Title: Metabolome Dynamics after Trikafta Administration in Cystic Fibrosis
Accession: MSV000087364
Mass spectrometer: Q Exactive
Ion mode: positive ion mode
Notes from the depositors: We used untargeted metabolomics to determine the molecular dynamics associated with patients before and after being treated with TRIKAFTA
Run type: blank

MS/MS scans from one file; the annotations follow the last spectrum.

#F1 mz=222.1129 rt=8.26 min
58.065|46 [C3H8N+]
59.073|8
69.937|5
91.054|38 [C7H7+]
107.050|7 [C7H7O+]
118.041|22 [C8H6O+•]
119.049|41 [C8H7O+]
135.044|30 [C8H7O2+ (C4H9NO lost)]
163.039|20 [C9H7O3+ (C3H9N lost)]
178.123|20 [C11H16NO+ (CO2 lost)]
222.113|100 [precursor]
#F2 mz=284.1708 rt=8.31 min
55.018|6 [C3H3O+]
73.028|31 [C3H5O2+]
89.060|10 [C4H9O2+]
99.044|100 [C5H7O2+]
116.972|7
117.055|27 [C5H9O3+]
249.133|19 [C11H21O6+ (H2O + NH3 lost)]
261.894|8
267.143|12 [C11H23O7+ (NH3 lost)]
#F3 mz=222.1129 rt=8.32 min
58.065|45 [C3H8N+]
59.073|9
91.054|36 [C7H7+]
107.049|9 [C7H7O+]
118.041|10 [C8H6O+•]
119.049|52 [C8H7O+]
122.965|6
135.044|34 [C8H7O2+ (C4H9NO lost)]
136.086|6
163.039|19 [C9H7O3+ (C3H9N lost)]
178.122|29 [C11H16NO+ (CO2 lost)]
195.935|6
222.112|100 [precursor]
#F4 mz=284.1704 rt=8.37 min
55.018|7 [C3H3O+]
66.912|5
73.028|18 [C3H5O2+]
89.060|7 [C4H9O2+]
99.044|100 [C5H7O2+]
117.054|37 [C5H9O3+]
209.774|7
246.183|6
249.133|16 [C11H21O6+ (H2O + NH3 lost)]
257.228|7
267.144|17 [C11H23O7+ (NH3 lost)]
#F5 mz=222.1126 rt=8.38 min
58.065|45 [C3H8N+]
59.073|8
91.054|32 [C7H7+]
107.049|10 [C7H7O+]
118.041|18 [C8H6O+•]
119.049|43 [C8H7O+]
135.044|37 [C8H7O2+ (C4H9NO lost)]
163.039|17 [C9H7O3+ (C3H9N lost)]
178.123|27 [C11H16NO+ (CO2 lost)]
222.112|100 [precursor]
#F6 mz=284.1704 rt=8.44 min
55.018|10 [C3H3O+]
73.028|19 [C3H5O2+]
74.937|5
89.060|13 [C4H9O2+]
99.044|100 [C5H7O2+]
117.055|26 [C5H9O3+]
133.087|8
161.080|9
168.078|6
249.133|21 [C11H21O6+ (H2O + NH3 lost)]
261.894|11
267.144|11 [C11H23O7+ (NH3 lost)]
#F7 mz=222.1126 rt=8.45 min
58.065|61 [C3H8N+]
91.054|43 [C7H7+]
104.048|5
107.049|14 [C7H7O+]
118.042|9 [C8H6O+•]
119.049|48 [C8H7O+]
135.044|35 [C8H7O2+ (C4H9NO lost)]
163.039|17 [C9H7O3+ (C3H9N lost)]
178.122|29 [C11H16NO+ (CO2 lost)]
193.115|8
213.749|7
222.112|100 [precursor]
#F8 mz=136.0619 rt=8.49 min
73.039|5
91.055|5
119.035|8 [C5H3N4+ (NH3 lost)]
136.062|100 [precursor]
#F9 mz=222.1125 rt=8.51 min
58.065|50 [C3H8N+]
59.073|10
59.951|6
63.924|6
91.054|41 [C7H7+]
101.061|8
107.049|20 [C7H7O+]
118.041|18 [C8H6O+•]
119.049|46 [C8H7O+]
135.044|29 [C8H7O2+ (C4H9NO lost)]
163.039|14 [C9H7O3+ (C3H9N lost)]
178.122|29 [C11H16NO+ (CO2 lost)]
222.112|100 [precursor]
#F10 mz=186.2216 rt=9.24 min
50.068|1
57.070|10 [C4H9+ from *CCCC]
64.075|1
72.081|1 [C4H10N+]
74.096|8 [C4H12N+]
128.144|2 [C8H18N+ from *N(CCCC)CCCC]
130.159|22 [C8H20N+ from *N(CCCC)CCCC]
142.868|1
186.221|100 [precursor]
#F11 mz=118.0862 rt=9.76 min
58.063|3
58.065|14 [C3H8N+ (C2H4O2 lost)]
59.073|13
72.081|4 [C4H10N+ (CH2O2 lost)]
86.919|3
100.112|9
118.086|100 [precursor]

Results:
F1 (222.1129): Composition C12H16NO3+; not identified further. Estimated probability 1.00.
F2 (284.1708): Composition C11H26NO7+; not identified further. Estimated probability 1.00.
F3 (222.1129): Composition C12H16NO3+; not identified further.
F4 (284.1704): Likely formula C11H22O7 ([M+NH4]+, ion C11H26NO7+). Estimated probability 0.98.
Structure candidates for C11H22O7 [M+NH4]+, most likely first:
  0.10 O=C(O)CCOCCOCCOCCOCCO (in silico)
  0.05 O=C(CCOCCOCCOCCO)OCCO (in silico)
  0.85 none of these
F5 (222.1126): Composition C12H16NO3+; not identified further. Estimated probability 1.00.
F6 (284.1704): Composition C11H26NO7+; not identified further. Estimated probability 1.00.
F7 (222.1126): Composition C12H16NO3+; not identified further.
F8 (136.0619): Composition C5H6N5+; not identified further. Estimated probability 1.00.
F9 (222.1125): Composition C12H16NO3+; not identified further. Estimated probability 1.00.
F10 (186.2216): Level 2: Tributylamine | C12H27N | [M+H]+ | CCCCN(CCCC)CCCC
F11 (118.0862): Composition C5H12NO2+; not identified further.
